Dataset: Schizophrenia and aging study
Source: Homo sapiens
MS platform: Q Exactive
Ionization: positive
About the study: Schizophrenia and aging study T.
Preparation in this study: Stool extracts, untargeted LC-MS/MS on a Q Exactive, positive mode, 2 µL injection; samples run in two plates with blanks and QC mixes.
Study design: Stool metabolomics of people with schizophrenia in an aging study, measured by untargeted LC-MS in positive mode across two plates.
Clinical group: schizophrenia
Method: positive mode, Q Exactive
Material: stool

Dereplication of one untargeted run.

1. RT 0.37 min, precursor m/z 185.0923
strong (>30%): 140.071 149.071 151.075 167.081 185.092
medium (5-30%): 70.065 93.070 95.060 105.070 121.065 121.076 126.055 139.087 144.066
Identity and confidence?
The ion is C8H13N2O3+.
Peaks: 70.065 = C4H8N+ | 93.070 = C7H9+ | 95.060 = C5H7N2+ | 121.076 = C7H9N2+ | 126.055 = C6H8NO2+ | 139.087 = C7H11N2O+ | 140.071 = C7H10NO2+ | 144.066 = C6H10NO3+ | 149.071 = C8H9N2O+ | 167.081 = C8H11N2O2+ | 185.092 = C8H13N2O3+ (precursor)

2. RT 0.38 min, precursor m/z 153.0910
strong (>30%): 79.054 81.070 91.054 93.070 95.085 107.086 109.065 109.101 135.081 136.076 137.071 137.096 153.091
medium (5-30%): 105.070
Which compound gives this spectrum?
Formula only (level 4): ion C9H13O2+; adduct uncertain.
Peaks: 79.054 = C6H7+ | 81.070 = C6H9+ | 91.054 = C7H7+ | 93.070 = C7H9+ | 95.085 = C7H11+ | 105.070 = C8H9+ | 107.086 = C8H11+ | 109.065 = C7H9O+ | 109.101 = C8H13+ | 135.081 = C9H11O+ | 153.091 = C9H13O2+ (precursor)

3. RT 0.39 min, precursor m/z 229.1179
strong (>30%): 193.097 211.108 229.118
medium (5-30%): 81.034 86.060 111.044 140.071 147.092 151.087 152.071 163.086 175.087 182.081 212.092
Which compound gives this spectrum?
The ion is C10H17N2O4+.
Peaks: 81.034 = C5H5O+ | 86.060 = C4H8NO+ | 111.044 = C6H7O2+ | 140.071 = C7H10NO2+ | 147.092 = C9H11N2+ | 151.087 = C8H11N2O+ | 152.071 = C8H10NO2+ | 163.086 = C9H11N2O+ | 175.087 = C10H11N2O+ | 182.081 = C9H12NO3+ | 193.097 = C10H13N2O2+ | 211.108 = C10H15N2O3+ | 212.092 = C10H14NO4+ | 229.118 = C10H17N2O4+ (precursor)

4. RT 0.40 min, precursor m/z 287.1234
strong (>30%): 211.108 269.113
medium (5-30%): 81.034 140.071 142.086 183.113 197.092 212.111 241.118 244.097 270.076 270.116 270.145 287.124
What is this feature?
C12H19N2O6+; most likely C12H18N2O6 as [M+H]+. No structure assigned.
Peaks: 81.034 = C5H5O+ | 140.071 = C7H10NO2+ | 142.086 = C7H12NO2+ | 183.113 = C9H15N2O2+ | 197.092 = C9H13N2O3+ | 211.108 = C10H15N2O3+ | 241.118 = C11H17N2O4+ | 269.113 = C12H17N2O5+ | 287.124 = C12H19N2O6+ (precursor)

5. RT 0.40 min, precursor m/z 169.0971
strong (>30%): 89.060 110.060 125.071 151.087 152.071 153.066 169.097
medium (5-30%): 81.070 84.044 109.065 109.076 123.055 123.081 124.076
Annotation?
The ion is C8H13N2O2+.
Peaks: 81.070 = C6H9+ | 84.044 = C4H6NO+ | 109.065 = C7H9O+ | 109.076 = C6H9N2+ | 110.060 = C6H8NO+ | 123.055 = C6H7N2O+ | 124.076 = C7H10NO+ | 125.071 = C6H9N2O+ | 151.087 = C8H11N2O+ | 152.071 = C8H10NO2+ | 153.066 = C7H9N2O2+ | 169.097 = C8H13N2O2+ (precursor)

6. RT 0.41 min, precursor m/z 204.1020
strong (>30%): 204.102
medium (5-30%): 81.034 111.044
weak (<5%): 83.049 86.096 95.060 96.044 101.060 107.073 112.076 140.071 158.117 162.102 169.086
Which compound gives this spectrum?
The ion is C12H14NO2+.
Peaks: 81.034 = C5H5O+ | 83.049 = C5H7O+ | 96.044 = C5H6NO+ | 101.060 = C5H9O2+ | 107.073 = C7H9N+• | 111.044 = C6H7O2+ | 112.076 = C6H10NO+ | 140.071 = C7H10NO2+ | 204.102 = C12H14NO2+ (precursor)

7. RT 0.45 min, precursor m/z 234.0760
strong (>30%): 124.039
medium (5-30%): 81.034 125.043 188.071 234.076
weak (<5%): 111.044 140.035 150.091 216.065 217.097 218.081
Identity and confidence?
The ion is C12H12NO4+.
Peaks: 81.034 = C5H5O+ | 111.044 = C6H7O2+ | 124.039 = C6H6NO2+ | 188.071 = C11H10NO2+ | 216.065 = C12H10NO3+ | 234.076 = C12H12NO4+ (precursor)

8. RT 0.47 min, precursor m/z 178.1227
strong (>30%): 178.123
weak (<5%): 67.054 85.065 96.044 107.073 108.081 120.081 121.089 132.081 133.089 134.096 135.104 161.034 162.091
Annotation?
The ion is C11H16NO+.
Peaks: 67.054 = C5H7+ | 85.065 = C5H9O+ | 96.044 = C5H6NO+ | 107.073 = C7H9N+• | 108.081 = C7H10N+ | 120.081 = C8H10N+ | 121.089 = C8H11N+• | 132.081 = C9H10N+ | 134.096 = C9H12N+ | 135.104 = C9H13N+• | 162.091 = C10H12NO+ | 178.123 = C11H16NO+ (precursor)

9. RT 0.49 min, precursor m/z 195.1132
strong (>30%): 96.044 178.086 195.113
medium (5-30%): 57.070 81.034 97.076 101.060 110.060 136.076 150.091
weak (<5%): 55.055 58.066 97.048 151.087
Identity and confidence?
The ion is C10H15N2O2+.
Peaks: 55.055 = C4H7+ | 57.070 = C4H9+ | 58.066 = C3H8N+ | 81.034 = C5H5O+ | 96.044 = C5H6NO+ | 97.076 = C5H9N2+ | 101.060 = C5H9O2+ | 110.060 = C6H8NO+ | 136.076 = C8H10NO+ | 150.091 = C9H12NO+ | 151.087 = C8H11N2O+ | 178.086 = C10H12NO2+ | 195.113 = C10H15N2O2+ (precursor)

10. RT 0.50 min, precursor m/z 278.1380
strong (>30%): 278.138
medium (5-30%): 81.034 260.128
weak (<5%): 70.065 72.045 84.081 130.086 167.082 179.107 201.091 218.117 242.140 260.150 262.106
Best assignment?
The ion is C15H20NO4+.
Peaks: 70.065 = C4H8N+ | 72.045 = C3H6NO+ | 81.034 = C5H5O+ | 84.081 = C5H10N+ | 130.086 = C6H12NO2+ | 179.107 = C11H15O2+ | 201.091 = C13H13O2+ | 218.117 = C13H16NO2+ | 260.128 = C15H18NO3+ | 278.138 = C15H20NO4+ (precursor)

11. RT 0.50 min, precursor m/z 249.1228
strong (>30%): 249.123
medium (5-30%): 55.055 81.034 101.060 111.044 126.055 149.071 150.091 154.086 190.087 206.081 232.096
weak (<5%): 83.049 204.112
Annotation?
The ion is C13H17N2O3+.
Peaks: 55.055 = C4H7+ | 81.034 = C5H5O+ | 83.049 = C5H7O+ | 101.060 = C5H9O2+ | 111.044 = C6H7O2+ | 126.055 = C6H8NO2+ | 149.071 = C8H9N2O+ | 150.091 = C9H12NO+ | 154.086 = C8H12NO2+ | 190.087 = C11H12NO2+ | 206.081 = C11H12NO3+ | 232.096 = C13H14NO3+ | 249.123 = C13H17N2O3+ (precursor)

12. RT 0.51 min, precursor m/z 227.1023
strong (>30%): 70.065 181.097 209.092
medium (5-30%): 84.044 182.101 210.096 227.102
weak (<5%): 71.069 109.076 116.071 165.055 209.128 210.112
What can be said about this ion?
The ion is C10H15N2O4+. Likely class: Carboxylic acids and derivatives.
Peaks: 70.065 = C4H8N+ | 84.044 = C4H6NO+ | 181.097 = C9H13N2O2+ | 209.092 = C10H13N2O3+ | 227.102 = C10H15N2O4+ (precursor)

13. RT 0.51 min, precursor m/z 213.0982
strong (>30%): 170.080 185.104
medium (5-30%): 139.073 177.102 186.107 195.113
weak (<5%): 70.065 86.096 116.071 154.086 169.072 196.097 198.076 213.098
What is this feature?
C8H13N4O3+; most likely C8H12N4O3 as [M+H]+. No structure assigned. Likely class: Diazines.
Peaks: 170.080 = C6H10N4O2+• | 185.104 = C7H13N4O2+ | 213.098 = C8H13N4O3+ (precursor)
Possible structures for C8H12N4O3 [M+H]+ (probability): CN(C=O)c1c(N)n(C)c(=O)n(C)c1=O 0.42 | COc1nc(N)nc(OC)c1N(C)C=O (in silico) 0.03 | something else 0.55

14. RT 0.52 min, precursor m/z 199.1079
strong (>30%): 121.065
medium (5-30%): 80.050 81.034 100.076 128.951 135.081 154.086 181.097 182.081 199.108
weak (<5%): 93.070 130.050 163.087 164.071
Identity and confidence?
The ion is C9H15N2O3+.
Peaks: 80.050 = C5H6N+ | 81.034 = C5H5O+ | 93.070 = C7H9+ | 100.076 = C5H10NO+ | 121.065 = C8H9O+ | 130.050 = C5H8NO3+ | 154.086 = C8H12NO2+ | 163.087 = C9H11N2O+ | 164.071 = C9H10NO2+ | 181.097 = C9H13N2O2+ | 182.081 = C9H12NO3+ | 199.108 = C9H15N2O3+ (precursor)
Possible structures for C9H11NO3 [M+NH4]+ (probability): Tyrosine, NC(Cc1ccc(O)cc1)C(=O)O 0.16 | something else 0.84

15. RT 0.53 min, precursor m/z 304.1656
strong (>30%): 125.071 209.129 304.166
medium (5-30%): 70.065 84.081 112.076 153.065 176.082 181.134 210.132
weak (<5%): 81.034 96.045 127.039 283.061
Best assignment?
Ion formula probably C16H22N3O3+.
Peaks: 70.065 = C4H8N+ | 81.034 = C5H5O+ | 84.081 = C5H10N+ | 96.045 = C5H6NO+ | 112.076 = C6H10NO+ | 125.071 = C6H9N2O+ | 127.039 = C6H7O3+ | 153.065 = C7H9N2O2+ | 176.082 = C9H10N3O+ | 181.134 = C10H17N2O+ | 209.129 = C11H17N2O2+ | 304.166 = C16H22N3O3+ (precursor)

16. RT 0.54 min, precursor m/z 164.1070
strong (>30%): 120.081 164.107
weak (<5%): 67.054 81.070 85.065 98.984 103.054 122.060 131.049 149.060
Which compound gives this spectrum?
The ion is C10H14NO+.
Peaks: 67.054 = C5H7+ | 81.070 = C6H9+ | 120.081 = C8H10N+ | 164.107 = C10H14NO+ (precursor)
Possible structures for C10H15NO2 [M+H-H2O]+ (probability): N-Phenyldiethanolamine, OCCN(CCO)c1ccccc1 0.18 | something else 0.82

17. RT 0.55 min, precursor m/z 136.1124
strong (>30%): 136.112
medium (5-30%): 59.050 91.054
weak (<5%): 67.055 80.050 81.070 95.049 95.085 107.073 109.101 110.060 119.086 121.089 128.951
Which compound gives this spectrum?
The ion is C9H14N+.
Peaks: 67.055 = C5H7+ | 80.050 = C5H6N+ | 81.070 = C6H9+ | 91.054 = C7H7+ | 95.085 = C7H11+ | 107.073 = C7H9N+• | 109.101 = C8H13+ | 119.086 = C9H11+ | 121.089 = C8H11N+• | 136.112 = C9H14N+ (precursor)

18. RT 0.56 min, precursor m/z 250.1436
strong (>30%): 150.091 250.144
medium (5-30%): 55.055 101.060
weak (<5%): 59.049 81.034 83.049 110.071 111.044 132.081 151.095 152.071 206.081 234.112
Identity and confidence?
The ion is C14H20NO3+.
Peaks: 55.055 = C4H7+ | 81.034 = C5H5O+ | 83.049 = C5H7O+ | 101.060 = C5H9O2+ | 150.091 = C9H12NO+ | 152.071 = C8H10NO2+ | 206.081 = C11H12NO3+ | 250.144 = C14H20NO3+ (precursor)

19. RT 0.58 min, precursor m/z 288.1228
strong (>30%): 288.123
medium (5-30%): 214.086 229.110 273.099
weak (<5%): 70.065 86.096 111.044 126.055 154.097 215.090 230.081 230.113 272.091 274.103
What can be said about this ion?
Ion formula probably C16H18NO4+.
Peaks: 111.044 = C6H7O2+ | 214.086 = C13H12NO2+ | 229.110 = C14H15NO2+• | 272.091 = C15H14NO4+ | 273.099 = C15H15NO4+• | 288.123 = C16H18NO4+ (precursor)

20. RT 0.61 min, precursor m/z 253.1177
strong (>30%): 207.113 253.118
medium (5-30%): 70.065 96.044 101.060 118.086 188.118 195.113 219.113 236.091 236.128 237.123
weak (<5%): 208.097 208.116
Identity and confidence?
The ion is C12H17N2O4+.
Peaks: 70.065 = C4H8N+ | 96.044 = C5H6NO+ | 101.060 = C5H9O2+ | 118.086 = C5H12NO2+ | 195.113 = C10H15N2O2+ | 207.113 = C11H15N2O2+ | 208.097 = C11H14NO3+ | 236.091 = C12H14NO4+ | 253.118 = C12H17N2O4+ (precursor)
